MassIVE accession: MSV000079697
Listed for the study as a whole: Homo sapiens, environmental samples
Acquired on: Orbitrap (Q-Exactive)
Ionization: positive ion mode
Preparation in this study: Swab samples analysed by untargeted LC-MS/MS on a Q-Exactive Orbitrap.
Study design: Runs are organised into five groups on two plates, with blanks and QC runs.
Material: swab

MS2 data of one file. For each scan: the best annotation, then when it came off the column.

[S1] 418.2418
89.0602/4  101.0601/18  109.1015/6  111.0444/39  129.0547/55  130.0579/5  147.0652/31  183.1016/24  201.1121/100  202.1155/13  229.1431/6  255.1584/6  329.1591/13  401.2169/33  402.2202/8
Level 3: C20H32O8 | [M+NH4]+ | (AA-BD)2 cylic or isomer | C1CCCC(=O)OCCCCOC(=O)CCCCC(=O)OCCCCOC1=O. Elutes at 4.8 min.
Peak formulas, by exact mass: 101.0601 C5H9O2+; 111.0444 C6H7O2+; 129.0547 C6H9O3+; 147.0652 C6H11O4+; 183.1016 C10H15O3+; 201.1121 C10H17O4+; 255.1584 C14H23O4+; 401.2169 C20H33O8+ loss of NH3

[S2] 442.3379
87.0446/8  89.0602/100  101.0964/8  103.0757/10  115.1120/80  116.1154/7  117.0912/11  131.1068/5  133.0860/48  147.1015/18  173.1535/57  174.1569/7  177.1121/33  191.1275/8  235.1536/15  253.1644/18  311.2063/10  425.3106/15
Likely formula C21H44O8 ([M+NH4]+, ion C21H48NO8+). Estimated probability 0.99. Elutes at 4.1 min.
Peak formulas, by exact mass: 87.0446 C4H7O2+; 89.0602 C4H9O2+; 101.0964 C6H13O+; 103.0757 C5H11O2+; 115.1120 C7H15O+; 117.0912 C6H13O2+; 131.1068 C7H15O2+; 147.1015 C7H15O3+; 173.1535 C10H21O2+; 177.1121 C8H17O4+; 191.1275 C9H19O4+; 235.1536 C11H23O5+; 253.1644 C11H25O6+; 311.2063 C14H31O7+; 425.3106 C21H45O8+ loss of NH3
Possible structures for C21H44O8 [M+NH4]+ (probability): CCCCOCC(C)OCC(C)OCC(C)OCCOCCOCCOCCO (in silico), p=0.15; other, p=0.85

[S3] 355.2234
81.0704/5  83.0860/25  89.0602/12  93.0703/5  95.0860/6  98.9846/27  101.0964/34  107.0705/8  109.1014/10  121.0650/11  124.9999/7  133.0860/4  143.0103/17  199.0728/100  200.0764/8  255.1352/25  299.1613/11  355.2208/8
Likely formula C16H35O6P ([M+H]+, ion C16H36O6P+). Estimated probability 0.96. Elutes at 5.3 min.
Peak formulas, by exact mass: 81.0704 C6H9+; 83.0860 C6H11+; 89.0602 C4H9O2+; 93.0703 C7H9+; 95.0860 C7H11+; 98.9846 H4O4P+; 101.0964 C6H13O+; 107.0705 C4H11O3+; 109.1014 C8H13+; 121.0650 C8H9O+; 124.9999 C2H6O4P+; 143.0103 C2H8O5P+; 199.0728 C6H16O5P+; 255.1352 C10H24O5P+; 299.1613 C12H28O6P+ loss of C4H8; 355.2208 C16H36O6P+ (precursor)
Possible structures for C16H35O6P [M+H]+ (probability): CCCCOCCOP(=O)(OCCCC)OCCOCCCC (in silico), p=0.22; other, p=0.78

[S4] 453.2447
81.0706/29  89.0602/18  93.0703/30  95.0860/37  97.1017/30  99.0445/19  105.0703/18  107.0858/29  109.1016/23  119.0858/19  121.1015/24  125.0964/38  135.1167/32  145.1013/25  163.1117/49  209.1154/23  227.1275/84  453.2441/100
The ion is C22H38NaO8+. This ion alone may not settle the call. Estimated probability 0.92. Elutes at 4.4 min.
Peak formulas, by exact mass: 81.0706 C6H9+; 89.0602 C4H9O2+; 93.0703 C7H9+; 95.0860 C7H11+; 97.1017 C7H13+; 99.0445 C5H7O2+; 105.0703 C8H9+; 107.0858 C8H11+; 109.1016 C8H13+; 119.0858 C9H11+; 121.1015 C9H13+; 125.0964 C8H13O+; 135.1167 C10H15+; 145.1013 C11H13+; 163.1117 C11H15O+; 209.1154 C10H18NaO3+; 227.1275 C12H19O4+; 453.2441 C22H38NaO8+ (precursor)

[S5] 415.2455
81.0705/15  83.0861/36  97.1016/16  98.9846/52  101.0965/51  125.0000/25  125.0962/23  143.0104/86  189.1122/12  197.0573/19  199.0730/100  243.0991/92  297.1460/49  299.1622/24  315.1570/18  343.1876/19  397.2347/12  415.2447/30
Level 3: C18H39O8P | [M+H]+ | CCCCOCCOP(=O)(OCCOCCCC)OCCOCCC(C)O or isomer. Elutes at 4.5 min.
Peak formulas, by exact mass: 81.0705 C6H9+; 83.0861 C6H11+; 98.9846 H4O4P+; 101.0965 C6H13O+; 125.0000 C2H6O4P+; 143.0104 C2H8O5P+; 197.0573 C6H14O5P+; 199.0730 C6H16O5P+; 243.0991 C8H20O6P+; 297.1460 C12H26O6P+; 299.1622 C12H28O6P+; 315.1570 C12H28O7P+; 343.1876 C14H32O7P+ loss of C4H8O; 397.2347 C18H38O7P+ loss of H2O; 415.2447 C18H40O8P+ (precursor)

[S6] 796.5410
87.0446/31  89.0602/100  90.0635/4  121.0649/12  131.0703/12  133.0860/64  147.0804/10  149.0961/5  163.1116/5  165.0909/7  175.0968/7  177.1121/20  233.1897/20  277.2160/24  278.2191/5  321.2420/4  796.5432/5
Likely formula C40H74O14 ([M+NH4]+, ion C40H78NO14+). Estimated probability 0.96. Elutes at 5.3 min.
Peak formulas, by exact mass: 87.0446 C4H7O2+; 89.0602 C4H9O2+; 121.0649 C8H9O+; 131.0703 C6H11O3+; 147.0804 C10H11O+; 149.0961 C10H13O+; 163.1116 C11H15O+; 165.0909 C10H13O2+; 175.0968 C8H15O4+; 177.1121 C8H17O4+; 233.1897 C16H25O+; 277.2160 C18H29O2+; 321.2420 C20H33O3+; 796.5432 C40H78NO14+ (precursor)
Possible structures for C40H74O14 [M+NH4]+ (probability): Triton X-100.13, CC(C)(C)CC(C)(C)c1ccc(OCCOCCOCCOCCOCCOCCOCCOCCOCCOCCOCCOCCOCCO)cc1, p=0.48; CCCCCCCCc1ccc(OCCOCCOCCOCCOCCOCCOCCOCCOCCOCCOCCOCCOCCO)cc1, p=0.15; other, p=0.37

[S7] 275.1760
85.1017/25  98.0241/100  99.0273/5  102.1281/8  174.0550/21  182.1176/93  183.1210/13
Likely formula C16H22N2O2 ([M+H]+, ion C16H23N2O2+). Estimated probability 0.95. Elutes at 4.9 min.
Peak formulas, by exact mass: 85.1017 C6H13+; 98.0241 C4H4NO2+; 102.1281 C6H16N+; 174.0550 C10H8NO2+; 182.1176 C10H16NO2+ loss of C6H7N

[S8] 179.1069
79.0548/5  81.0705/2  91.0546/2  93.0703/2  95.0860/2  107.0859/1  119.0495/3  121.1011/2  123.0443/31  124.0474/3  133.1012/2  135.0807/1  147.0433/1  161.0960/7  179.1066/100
The ion is C11H15O2+. Estimated probability 1.00. Elutes at 4.5 min.
Peak formulas, by exact mass: 79.0548 C6H7+; 81.0705 C6H9+ loss of C5H6O2; 91.0546 C7H7+ loss of C4H8O2; 93.0703 C7H9+ loss of C4H6O2; 95.0860 C7H11+ loss of C4H4O2; 107.0859 C8H11+ loss of C3H4O2; 119.0495 C8H7O+ loss of C3H8O; 121.1011 C9H13+ loss of C2H2O2; 123.0443 C7H7O2+ loss of C4H8; 135.0807 C9H11O+ loss of C2H4O; 161.0960 C11H13O+ loss of H2O; 179.1066 C11H15O2+ (precursor)

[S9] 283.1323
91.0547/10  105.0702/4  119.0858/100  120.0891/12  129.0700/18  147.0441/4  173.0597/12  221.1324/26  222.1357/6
The ion is C18H19O3+. Estimated probability 1.00. Elutes at 4.9 min.
Peak formulas, by exact mass: 91.0547 C7H7+; 105.0702 C8H9+; 119.0858 C9H11+; 129.0700 C10H9+; 147.0441 C9H7O2+; 173.0597 C11H9O2+; 221.1324 C17H17+ loss of CH2O3

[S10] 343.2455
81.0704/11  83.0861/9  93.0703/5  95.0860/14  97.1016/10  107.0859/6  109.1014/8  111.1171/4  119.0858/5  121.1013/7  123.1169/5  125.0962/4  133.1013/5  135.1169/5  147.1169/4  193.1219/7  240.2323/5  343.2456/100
Likely formula C17H36O5 ([M+Na]+, ion C17H36NaO5+). This ion alone may not settle the call. Estimated probability 0.92. Elutes at 5.1 min.
Peak formulas, by exact mass: 81.0704 C6H9+; 83.0861 C6H11+; 93.0703 C7H9+; 95.0860 C7H11+; 97.1016 C7H13+; 107.0859 C8H11+; 109.1014 C8H13+; 111.1171 C8H15+; 119.0858 C9H11+; 121.1013 C9H13+; 123.1169 C9H15+; 125.0962 C8H13O+; 135.1169 C10H15+; 147.1169 C11H15+; 343.2456 C17H36NaO5+ (precursor)

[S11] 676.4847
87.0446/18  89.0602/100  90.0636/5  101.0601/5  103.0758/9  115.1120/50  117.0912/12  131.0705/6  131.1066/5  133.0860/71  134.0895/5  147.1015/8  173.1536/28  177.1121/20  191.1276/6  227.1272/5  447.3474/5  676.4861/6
Likely formula C32H66O13 ([M+NH4]+, ion C32H70NO13+). Estimated probability 0.93. Elutes at 4.4 min.
Peak formulas, by exact mass: 87.0446 C4H7O2+; 89.0602 C4H9O2+; 101.0601 C5H9O2+; 103.0758 C5H11O2+; 115.1120 C7H15O+; 117.0912 C6H13O2+; 131.0705 C6H11O3+; 131.1066 C7H15O2+; 147.1015 C7H15O3+; 173.1536 C10H21O2+; 177.1121 C8H17O4+; 191.1276 C9H19O4+; 227.1272 C12H19O4+; 676.4861 C32H70NO13+ (precursor)

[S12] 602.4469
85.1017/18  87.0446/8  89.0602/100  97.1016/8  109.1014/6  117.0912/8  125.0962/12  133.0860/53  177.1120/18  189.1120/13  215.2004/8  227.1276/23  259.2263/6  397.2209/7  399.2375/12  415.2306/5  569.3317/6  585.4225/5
Likely formula C29H60O11 ([M+NH4]+, ion C29H64NO11+). Likely class: Organooxygen compounds. Estimated probability 0.99. Elutes at 5.1 min.
Peak formulas, by exact mass: 85.1017 C6H13+; 87.0446 C4H7O2+; 89.0602 C4H9O2+; 97.1016 C7H13+; 109.1014 C8H13+; 117.0912 C6H13O2+; 125.0962 C8H13O+; 177.1120 C8H17O4+; 189.1120 C9H17O4+; 215.2004 C13H27O2+; 227.1276 C12H19O4+; 259.2263 C15H31O3+; 585.4225 C29H61O11+ loss of NH3
Possible structures for C29H60O11 [M+NH4]+ (probability): CCCCCCCCCOCCOCCOCCOCCOCCOCCOCCOCCOCCOCCO, p=0.49; other, p=0.51

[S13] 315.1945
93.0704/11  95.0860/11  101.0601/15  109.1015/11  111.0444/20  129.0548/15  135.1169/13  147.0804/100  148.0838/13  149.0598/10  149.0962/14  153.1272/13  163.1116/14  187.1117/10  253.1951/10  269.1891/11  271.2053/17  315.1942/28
Best ion formula, uncertain: C20H27O3+. Estimated probability 0.81. Elutes at 4.3 min.
Peak formulas, by exact mass: 93.0704 C7H9+; 95.0860 C7H11+; 101.0601 C5H9O2+; 109.1015 C8H13+; 111.0444 C6H7O2+; 129.0548 C6H9O3+; 135.1169 C10H15+; 147.0804 C10H11O+; 149.0598 C9H9O2+; 149.0962 C10H13O+; 153.1272 C10H17O+; 163.1116 C11H15O+; 187.1117 C13H15O+; 253.1951 C19H25+ loss of CH2O3; 269.1891 C19H25O+ loss of CH2O2; 271.2053 C19H27O+ loss of CO2; 315.1942 C20H27O3+ (precursor)

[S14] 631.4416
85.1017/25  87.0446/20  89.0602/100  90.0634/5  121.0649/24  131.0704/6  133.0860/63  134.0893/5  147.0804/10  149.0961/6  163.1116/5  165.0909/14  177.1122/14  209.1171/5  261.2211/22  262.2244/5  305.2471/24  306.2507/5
The ion is C34H63O10+. Estimated probability 0.97. Elutes at 5.5 min.
Peak formulas, by exact mass: 85.1017 C6H13+; 87.0446 C4H7O2+; 121.0649 C8H9O+; 131.0704 C6H11O3+; 147.0804 C10H11O+; 149.0961 C10H13O+; 163.1116 C11H15O+; 165.0909 C10H13O2+; 209.1171 C12H17O3+; 261.2211 C18H29O+; 305.2471 C20H33O2+

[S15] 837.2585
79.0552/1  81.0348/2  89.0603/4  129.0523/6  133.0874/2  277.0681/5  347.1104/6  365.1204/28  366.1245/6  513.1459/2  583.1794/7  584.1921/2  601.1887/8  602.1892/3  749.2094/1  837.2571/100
Likely formula C40H46O18 ([M+Na]+, ion C40H46NaO18+). Estimated probability 0.93. Elutes at 4.4 min.
Peak formulas, by exact mass: 79.0552 C6H7+; 89.0603 C4H9O2+; 129.0523 C4H10NaO3+; 277.0681 C12H14NaO6+; 347.1104 C16H20NaO7+; 365.1204 C16H22NaO8+; 513.1459 C19H29O16+; 837.2571 C40H46NaO18+ (precursor)
Possible structures for C40H46O18 [M+Na]+ (probability): O=C(OCCOCCO)c1ccccc1C(=O)OCCOCCOC(=O)c1ccccc1C(=O)OCCOCCOC(=O)c1ccccc1C(=O)OCCOCCO (in silico), p=0.14; COCC(O)COC(=O)c1ccccc1C(=O)OCCOCCOC(=O)c1ccccc1C(=O)OCCOCCOC(=O)c1ccccc1C(=O)OCC(O)COC (in silico), p=0.04; other, p=0.82

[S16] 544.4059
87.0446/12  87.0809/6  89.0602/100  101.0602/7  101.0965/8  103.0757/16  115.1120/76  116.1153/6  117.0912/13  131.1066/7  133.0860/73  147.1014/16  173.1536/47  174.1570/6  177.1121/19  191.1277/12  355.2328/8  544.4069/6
Likely formula C26H54O10 ([M+NH4]+, ion C26H58NO10+). Estimated probability 0.98. Elutes at 4.4 min.
Peak formulas, by exact mass: 87.0446 C4H7O2+; 87.0809 C5H11O+; 89.0602 C4H9O2+; 101.0602 C5H9O2+; 101.0965 C6H13O+; 103.0757 C5H11O2+; 115.1120 C7H15O+; 117.0912 C6H13O2+; 131.1066 C7H15O2+; 147.1014 C7H15O3+; 173.1536 C10H21O2+; 177.1121 C8H17O4+; 191.1277 C9H19O4+; 355.2328 C16H35O8+; 544.4069 C26H58NO10+ (precursor)
Possible structures for C26H54O10 [M+NH4]+ (probability): CCCCOCC(C)OCC(C)OCC(C)OCC(C)OCCOCCOCCOCCOCCO (in silico), p=0.10; other, p=0.90

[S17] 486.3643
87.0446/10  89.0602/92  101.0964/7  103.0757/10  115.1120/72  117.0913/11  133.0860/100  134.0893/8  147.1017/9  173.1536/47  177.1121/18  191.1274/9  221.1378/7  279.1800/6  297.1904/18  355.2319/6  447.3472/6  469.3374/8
Likely formula C23H48O9 ([M+NH4]+, ion C23H52NO9+). Likely class: Organooxygen compounds. Estimated probability 0.93. Elutes at 4.1 min.
Peak formulas, by exact mass: 87.0446 C4H7O2+; 89.0602 C4H9O2+; 101.0964 C6H13O+; 103.0757 C5H11O2+; 115.1120 C7H15O+; 117.0913 C6H13O2+; 147.1017 C7H15O3+; 173.1536 C10H21O2+; 177.1121 C8H17O4+; 191.1274 C9H19O4+; 221.1378 C10H21O5+; 297.1904 C13H29O7+; 355.2319 C16H35O8+; 469.3374 C23H49O9+ loss of NH3

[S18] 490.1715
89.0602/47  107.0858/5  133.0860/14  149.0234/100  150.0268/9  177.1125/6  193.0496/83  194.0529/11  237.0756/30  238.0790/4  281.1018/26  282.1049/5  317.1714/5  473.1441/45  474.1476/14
Likely formula C24H24O10 ([M+NH4]+, ion C24H28NO10+). Estimated probability 0.95. Elutes at 4.6 min.
Peak formulas, by exact mass: 89.0602 C4H9O2+; 107.0858 C8H11+; 149.0234 C8H5O3+; 177.1125 C8H17O4+; 193.0496 C10H9O4+; 237.0756 C12H13O5+; 281.1018 C14H17O6+; 473.1441 C24H25O10+ loss of NH3
Possible structures for C24H24O10 [M+NH4]+ (probability): O=C1OCCOCCOC(=O)c2ccccc2C(=O)OCCOCCOC(=O)c2ccccc21, p=0.30; O=C1OCCOCCOC(=O)c2ccc(cc2)C(=O)OCCOCCOC(=O)c2ccc1cc2, p=0.24; other, p=0.46

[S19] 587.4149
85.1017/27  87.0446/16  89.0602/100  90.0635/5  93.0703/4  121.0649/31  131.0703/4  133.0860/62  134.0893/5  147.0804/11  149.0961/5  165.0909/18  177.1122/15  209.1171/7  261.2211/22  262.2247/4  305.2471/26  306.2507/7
The ion is C32H59O9+. Estimated probability 0.96. Elutes at 5.5 min.
Peak formulas, by exact mass: 85.1017 C6H13+; 87.0446 C4H7O2+; 93.0703 C7H9+; 121.0649 C8H9O+; 131.0703 C6H11O3+; 147.0804 C10H11O+; 149.0961 C10H13O+; 165.0909 C10H13O2+; 209.1171 C12H17O3+; 261.2211 C18H29O+; 305.2471 C20H33O2+

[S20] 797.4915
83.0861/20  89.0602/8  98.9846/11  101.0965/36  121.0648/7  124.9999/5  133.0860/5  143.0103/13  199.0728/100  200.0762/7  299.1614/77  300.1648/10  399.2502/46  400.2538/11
The ion is C36H79O14P2+. Likely class: Organic phosphoric acids and derivatives. Estimated probability 0.93. Elutes at 5.3 min.
Peak formulas, by exact mass: 83.0861 C6H11+; 89.0602 C4H9O2+; 98.9846 H4O4P+; 101.0965 C6H13O+; 121.0648 C8H9O+; 124.9999 C2H6O4P+; 143.0103 C2H8O5P+; 199.0728 C6H16O5P+; 299.1614 C12H28O6P+; 399.2502 C18H40O7P+
Possible structures for C18H39O7P [2M+H]+ (probability): Tri(butoxyethyl)phosphate, CCCCOCCOP(=O)(OCCOCCCC)OCCOCCCC, p=0.30; other, p=0.70

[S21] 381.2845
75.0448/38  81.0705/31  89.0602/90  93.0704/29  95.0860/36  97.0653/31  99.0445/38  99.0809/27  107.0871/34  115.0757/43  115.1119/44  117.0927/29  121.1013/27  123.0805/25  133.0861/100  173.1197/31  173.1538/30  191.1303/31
The ion is C19H41O7+. This ion alone may not settle the call. Estimated probability 0.93. Elutes at 4.1 min.
Peak formulas, by exact mass: 75.0448 C3H7O2+; 81.0705 C6H9+; 89.0602 C4H9O2+; 93.0704 C7H9+; 95.0860 C7H11+; 97.0653 C6H9O+; 99.0445 C5H7O2+; 99.0809 C6H11O+; 115.0757 C6H11O2+; 115.1119 C7H15O+; 121.1013 C9H13+; 123.0805 C8H11O+; 173.1538 C10H21O2+

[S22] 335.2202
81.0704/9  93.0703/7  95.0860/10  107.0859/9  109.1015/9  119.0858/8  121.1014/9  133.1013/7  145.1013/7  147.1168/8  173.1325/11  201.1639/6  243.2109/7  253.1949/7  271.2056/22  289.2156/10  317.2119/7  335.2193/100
C20H30O4, [M+H]+: C=CC1(C)CC(O)C2(CCC3C(C)(C(=O)O)CCCC3(C)C2=O)C1 or an isomer (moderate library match). Elutes at 4.9 min.
Peak formulas, by exact mass: 107.0859 C8H11+; 109.1015 C8H13+; 119.0858 C9H11+; 121.1014 C9H13+; 145.1013 C11H13+; 147.1168 C11H15+; 173.1325 C13H17+; 201.1639 C15H21+; 243.2109 C18H27+ loss of C2H4O4; 253.1949 C19H25+ loss of CH6O4; 271.2056 C19H27O+ loss of CH2O2 + H2O; 289.2156 C19H29O2+ loss of CH2O2; 317.2119 C20H29O3+ loss of H2O; 335.2193 C20H31O4+ (precursor)

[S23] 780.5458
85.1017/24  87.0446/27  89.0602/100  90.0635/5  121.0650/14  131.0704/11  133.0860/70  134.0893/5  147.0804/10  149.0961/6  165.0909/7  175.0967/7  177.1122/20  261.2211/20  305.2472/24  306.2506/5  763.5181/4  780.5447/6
Likely formula C40H74O13 ([M+NH4]+, ion C40H78NO13+). Estimated probability 0.91. Elutes at 5.5 min.
Peak formulas, by exact mass: 85.1017 C6H13+; 87.0446 C4H7O2+; 89.0602 C4H9O2+; 121.0650 C8H9O+; 131.0704 C6H11O3+; 147.0804 C10H11O+; 149.0961 C10H13O+; 165.0909 C10H13O2+; 175.0967 C8H15O4+; 177.1122 C8H17O4+; 261.2211 C18H29O+; 305.2472 C20H33O2+; 763.5181 C40H75O13+ loss of NH3; 780.5447 C40H78NO13+ (precursor)
Possible structures for C40H74O13 [M+NH4]+ (probability): CCCCCCCCCCc1ccc(OCCOCCOCCOCCOCCOCCOCCOCCOCCOCCOCCOCCO)cc1 (in silico), p=0.13; other, p=0.87

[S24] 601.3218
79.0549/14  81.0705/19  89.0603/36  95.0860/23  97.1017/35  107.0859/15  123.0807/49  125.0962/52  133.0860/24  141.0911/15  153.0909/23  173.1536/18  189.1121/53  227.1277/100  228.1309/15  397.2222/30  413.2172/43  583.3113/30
Likely formula C30H48O12 ([M+H]+, ion C30H49O12+). Estimated probability 0.91. Elutes at 4.8 min.
Peak formulas, by exact mass: 79.0549 C6H7+; 81.0705 C6H9+; 89.0603 C4H9O2+; 95.0860 C7H11+; 97.1017 C7H13+; 107.0859 C8H11+; 123.0807 C8H11O+; 125.0962 C8H13O+; 141.0911 C8H13O2+; 153.0909 C9H13O2+; 173.1536 C10H21O2+; 189.1121 C9H17O4+; 227.1277 C12H19O4+; 397.2222 C21H33O7+; 413.2172 C21H33O8+; 583.3113 C30H47O11+ loss of H2O

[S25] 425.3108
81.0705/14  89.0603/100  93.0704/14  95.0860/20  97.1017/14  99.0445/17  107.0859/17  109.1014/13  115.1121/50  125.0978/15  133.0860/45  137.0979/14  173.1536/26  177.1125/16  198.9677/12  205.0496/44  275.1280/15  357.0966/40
The ion is C21H45O8+. This ion alone may not settle the call. Estimated probability 0.95. Elutes at 4.1 min.
Peak formulas, by exact mass: 81.0705 C6H9+; 89.0603 C4H9O2+; 93.0704 C7H9+; 95.0860 C7H11+; 97.1017 C7H13+; 99.0445 C5H7O2+; 107.0859 C8H11+; 109.1014 C8H13+; 115.1121 C7H15O+; 173.1536 C10H21O2+; 177.1125 C8H17O4+

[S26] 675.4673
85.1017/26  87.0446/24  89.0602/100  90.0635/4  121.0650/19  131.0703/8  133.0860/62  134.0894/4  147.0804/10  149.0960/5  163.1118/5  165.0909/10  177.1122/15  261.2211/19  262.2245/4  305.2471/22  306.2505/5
The ion is C36H67O11+. Estimated probability 0.99. Elutes at 5.5 min.
Peak formulas, by exact mass: 85.1017 C6H13+; 87.0446 C4H7O2+; 89.0602 C4H9O2+; 121.0650 C8H9O+; 131.0703 C6H11O3+; 147.0804 C10H11O+; 149.0960 C10H13O+; 163.1118 C11H15O+; 165.0909 C10H13O2+; 177.1122 C8H17O4+; 261.2211 C18H29O+; 305.2471 C20H33O2+

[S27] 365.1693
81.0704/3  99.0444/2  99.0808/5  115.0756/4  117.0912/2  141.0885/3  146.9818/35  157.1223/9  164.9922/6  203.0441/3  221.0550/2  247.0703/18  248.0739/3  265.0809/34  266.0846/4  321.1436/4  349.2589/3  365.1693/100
Likely formula C14H31O7P ([M+Na]+, ion C14H31NaO7P+). Likely class: Organic phosphoric acids and derivatives. Estimated probability 0.97. Elutes at 4.1 min.
Peak formulas, by exact mass: 81.0704 C6H9+; 99.0444 C5H7O2+; 99.0808 C6H11O+; 115.0756 C6H11O2+; 117.0912 C6H13O2+; 141.0885 C6H14NaO2+; 146.9818 C2H5NaO4P+; 157.1223 C9H17O2+; 164.9922 C2H7NaO5P+; 203.0441 C6H13NaO4P+; 221.0550 C6H15NaO5P+; 247.0703 C8H17NaO5P+; 265.0809 C8H19NaO6P+; 321.1436 C12H27NaO6P+ loss of C2H4O; 365.1693 C14H31NaO7P+ (precursor)
Possible structures for C14H31O7P [M+Na]+ (probability): bis(2-butoxyethyl) 2-hydroxyethyl phosphate, CCCCOCCOP(=O)(OCCO)OCCOCCCC, p=0.49; other, p=0.51

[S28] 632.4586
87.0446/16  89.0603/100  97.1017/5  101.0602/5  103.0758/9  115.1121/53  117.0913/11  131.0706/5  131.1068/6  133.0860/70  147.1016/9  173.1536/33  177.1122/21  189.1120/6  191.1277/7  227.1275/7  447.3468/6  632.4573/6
Likely formula C30H62O12 ([M+NH4]+, ion C30H66NO12+). Likely class: Organooxygen compounds. Estimated probability 0.94. Elutes at 4.4 min.
Peak formulas, by exact mass: 87.0446 C4H7O2+; 89.0603 C4H9O2+; 97.1017 C7H13+; 101.0602 C5H9O2+; 103.0758 C5H11O2+; 115.1121 C7H15O+; 117.0913 C6H13O2+; 131.0706 C6H11O3+; 131.1068 C7H15O2+; 147.1016 C7H15O3+; 173.1536 C10H21O2+; 177.1122 C8H17O4+; 189.1120 C9H17O4+; 191.1277 C9H19O4+; 227.1275 C12H19O4+; 632.4573 C30H66NO12+ (precursor)

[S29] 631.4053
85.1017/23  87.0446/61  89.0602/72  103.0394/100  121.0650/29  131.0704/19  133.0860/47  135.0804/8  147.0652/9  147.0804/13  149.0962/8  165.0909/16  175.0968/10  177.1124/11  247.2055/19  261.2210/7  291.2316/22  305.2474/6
Likely formula C33H58O11 ([M+H]+, ion C33H59O11+). Estimated probability 0.98. Elutes at 5.4 min.
Peak formulas, by exact mass: 85.1017 C6H13+; 87.0446 C4H7O2+; 89.0602 C4H9O2+; 103.0394 C4H7O3+; 121.0650 C8H9O+; 131.0704 C6H11O3+; 135.0804 C9H11O+; 147.0652 C6H11O4+; 147.0804 C10H11O+; 149.0962 C10H13O+; 165.0909 C10H13O2+; 175.0968 C8H15O4+; 177.1124 C8H17O4+; 247.2055 C17H27O+; 261.2210 C18H29O+; 291.2316 C19H31O2+; 305.2474 C20H33O2+
Possible structures for C33H58O11 [M+H]+ (probability): CCCCCCCCCc1ccc(OCCOCCOCCOCCOCCOCCOCCOCCOCC(=O)O)cc1 (in silico), p=0.20; other, p=0.80
